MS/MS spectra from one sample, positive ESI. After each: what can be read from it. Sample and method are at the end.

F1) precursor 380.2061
177.091;1.000 <C11H13O2+>
163.075;0.373 <C10H11O2+>
137.060;0.133 <C8H9O2+>
195.101;0.064 <C11H15O3+ loss of C9H15NO3>
178.094;0.060
131.049;0.043 <C9H7O+>
Identity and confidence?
C20H30NO6+; most likely C20H26O6 as [M+NH4]+. No structure assigned. (p = 0.98). tR 9.3 min.

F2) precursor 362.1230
107.049;1.000 <C7H7O+>
177.091;0.176 <C11H13O2+ loss of C7H7NO5>
167.070;0.165 <C9H11O3+ loss of C9H9NO4>
163.075;0.072 <C10H11O2+ loss of C8H9NO5>
108.052;0.045
137.096;0.041 <C9H13O+>
Annotation?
Ion formula probably C18H20NO7+. (p = 0.68). tR 9.3 min.

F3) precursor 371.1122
192.078;1.000 <C11H12O3+•>
73.047;0.294
111.044;0.243 <C6H7O2+>
107.049;0.188 <C7H7O+>
167.071;0.186 <C9H11O3+>
191.070;0.160 <C11H11O3+ loss of C9H8O4>
83.049;0.111 <C5H7O+>
101.059;0.110 <C5H9O2+>
132.057;0.104 <C9H8O+•>
353.100;0.079
129.055;0.075 <C6H9O3+>
217.048;0.068
321.075;0.065 <C19H13O5+ loss of CH6O2>
325.107;0.062 <C19H17O5+ loss of CH2O2>
293.080;0.061 <C18H13O4+ loss of C2H6O3>
285.008;0.059
131.049;0.057 <C9H7O+>
121.029;0.054 <C7H5O2+>
265.085;0.050 <C17H13O3+ loss of C3H6O4>
223.013;0.046
177.053;0.044 <C10H9O3+ loss of C10H10O4>
What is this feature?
C20H19O7+; most likely C20H18O7 as [M+H]+. No structure assigned. (p = 0.84). tR 9.3 min.

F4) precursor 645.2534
217.085;1.000 <C13H13O3+>
189.090;0.573 <C12H13O2+>
249.111;0.489 <C14H17O4+>
441.154;0.450 <C24H25O8+>
167.070;0.446 <C9H11O3+>
181.049;0.412 <C9H9O4+>
247.096;0.344 <C14H15O4+>
383.147;0.342 <C22H23O6+>
173.059;0.297 <C11H9O2+>
205.086;0.296 <C12H13O3+>
330.109;0.247 <C18H18O6+•>
250.116;0.170
159.080;0.157 <C11H11O+>
187.075;0.155 <C12H11O2+>
158.073;0.147 <C11H10O+•>
219.101;0.131 <C13H15O3+>
229.085;0.129 <C14H13O3+>
351.121;0.125 <C21H19O5+>
107.049;0.121 <C7H7O+>
177.054;0.108 <C10H9O3+>
145.065;0.104 <C10H9O+>
307.096;0.100 <C19H15O4+>
Which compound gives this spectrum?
C33H41O13+; most likely C33H40O13 as [M+H]+. No structure assigned. Likely class: Furanoid lignans. (p = 0.96). tR 9.3 min.
Chance of each structure for C33H40O13 [M+H]+: COc1cc(C2OCC3C(c4cc(OC)c(OC(CO)C(O)c5ccc(OC)c(O)c5OC)c(OC)c4)OCC23)cc(OC)c1O: 0.09; COc1cc(C(O)C(CO)Oc2c(OC)cc(C3OCC4C(c5cc(OC)c(O)c(OC)c5)OCC34)cc2OC)cc(OC)c1O: 0.08; not listed: 0.83

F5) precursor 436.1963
249.112;1.000 <C14H17O4+ loss of C8H13NO4>
250.115;0.238
219.101;0.229 <C13H15O3+>
167.070;0.221 <C9H11O3+>
401.159;0.179 <C22H25O7+ loss of H2O + NH3>
181.049;0.156 <C9H9O4+>
231.101;0.142 <C14H15O3+>
233.081;0.111 <C13H13O4+>
187.075;0.083 <C12H11O2+>
183.065;0.079 <C9H11O4+>
217.086;0.078 <C13H13O3+>
218.093;0.052
159.080;0.050 <C11H11O+>
369.132;0.044 <C21H21O6+ loss of CH9NO2>
337.106;0.043 <C20H17O5+ loss of C2H13NO3>
What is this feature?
C22H30NO8+; most likely C22H26O8 as [M+NH4]+. No structure assigned. (p = 1.00). tR 9.4 min.
Chance of each structure for C22H26O8 [M+NH4]+: syringaresinol, COc1cc(C2OCC3C(c4cc(OC)c(O)c(OC)c4)OCC23)cc(OC)c1O: 0.30; COc1cc2c(c(OC)c1O)C1c3c(cc(OC)c(O)c3OC)OCC(C2)C1CO: 0.08; COc1cc2c(c(OC)c1O)OCC1Cc3cc(OC)c(O)c(OC)c3C2C1CO: 0.05; not listed: 0.57

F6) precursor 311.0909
201.054;1.000 <C12H9O3+ loss of C6H6O2>
121.028;0.747 <C7H5O2+ loss of C11H10O3>
311.090;0.527 <C18H15O5+ precursor>
189.054;0.480 <C11H9O3+ loss of C7H6O2>
241.085;0.416 <C15H13O3+ loss of C3H2O2>
283.096;0.304 <C17H15O4+ loss of CO>
202.061;0.300 <C12H10O3+•>
147.044;0.299 <C9H7O2+ loss of C9H8O3>
227.070;0.296 <C14H11O3+ loss of C4H4O2>
269.081;0.219 <C16H13O4+ loss of C2H2O>
173.060;0.202 <C11H9O2+ loss of C7H6O3>
217.049;0.122 <C12H9O4+ loss of C6H6O>
101.060;0.115
293.081;0.115 <C18H13O4+ loss of H2O>
199.039;0.102 <C12H7O3+ loss of C6H8O2>
251.071;0.075 <C16H11O3+ loss of C2H4O2>
131.049;0.073 <C9H7O+ loss of C9H8O4>
107.049;0.064 <C7H7O+>
189.097;0.056
195.973;0.055
199.074;0.055 <C13H11O2+ loss of C5H4O3>
265.087;0.055
Best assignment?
C18H15O5+; most likely C18H14O5 as [M+H]+. No structure assigned. (p = 0.99). tR 9.5 min.

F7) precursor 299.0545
299.055;1.000 <C16H11O6+ precursor>
281.044;0.736 <C16H9O5+ loss of H2O>
123.044;0.259
239.070;0.236
229.050;0.149 <C13H9O4+ loss of C3H2O2>
107.049;0.134
253.048;0.130 <C15H9O4+ loss of CH2O2>
137.023;0.110 <C7H5O3+ loss of C9H6O3>
163.039;0.104 <C9H7O3+ loss of C7H4O3>
282.047;0.095
119.049;0.088 <C8H7O+ loss of C8H4O5>
211.076;0.031 <C14H11O2+ loss of C2O4>
271.058;0.030
201.053;0.030
Annotation?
C16H11O6+; most likely C16H10O6 as [M+H]+. No structure assigned. (p = 0.71). tR 9.5 min.

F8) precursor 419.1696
219.101;1.000 <C13H15O3+>
231.101;0.838 <C14H15O3+ loss of C8H12O5>
249.112;0.644 <C14H17O4+ loss of C8H10O4>
183.065;0.618 <C9H11O4+>
217.086;0.529 <C13H13O3+>
218.093;0.510 <C13H14O3+•>
167.070;0.394 <C9H11O3+>
187.075;0.305 <C12H11O2+>
159.080;0.182 <C11H11O+>
123.044;0.174 <C7H7O2+>
181.049;0.173 <C9H9O4+>
191.070;0.173 <C11H11O3+>
277.086;0.126
107.049;0.124 <C7H7O+>
216.078;0.119 <C13H12O3+•>
337.103;0.110
199.076;0.101 <C13H11O2+>
309.111;0.092 <C19H17O4+ loss of C3H10O4>
171.080;0.090 <C12H11O+>
131.086;0.084 <C10H11+>
173.059;0.084 <C11H9O2+>
177.054;0.083 <C10H9O3+>
What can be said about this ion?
C22H27O8+; most likely C22H26O8 as [M+H]+. No structure assigned. (p = 0.92). tR 9.5 min.
Chance of each structure for C22H26O8 [M+H]+: syringaresinol, COc1cc(C2OCC3C(c4cc(OC)c(O)c(OC)c4)OCC23)cc(OC)c1O: 0.30; COc1cc2c(c(OC)c1O)C1c3c(cc(OC)c(O)c3OC)OCC(C2)C1CO: 0.08; COc1cc2c(c(OC)c1O)OCC1Cc3cc(OC)c(O)c(OC)c3C2C1CO: 0.04; not listed: 0.58

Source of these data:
Listed for the study as a whole: Aspergillaceae sp., Meruliaceae sp.
MS platform: Q Exactive Plus
Preparation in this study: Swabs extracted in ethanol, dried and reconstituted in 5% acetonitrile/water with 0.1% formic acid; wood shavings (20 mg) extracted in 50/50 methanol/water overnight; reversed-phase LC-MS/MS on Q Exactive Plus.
Run details: extract: 50/50 methanol/water; material: unwetted wood shavings
Dataset: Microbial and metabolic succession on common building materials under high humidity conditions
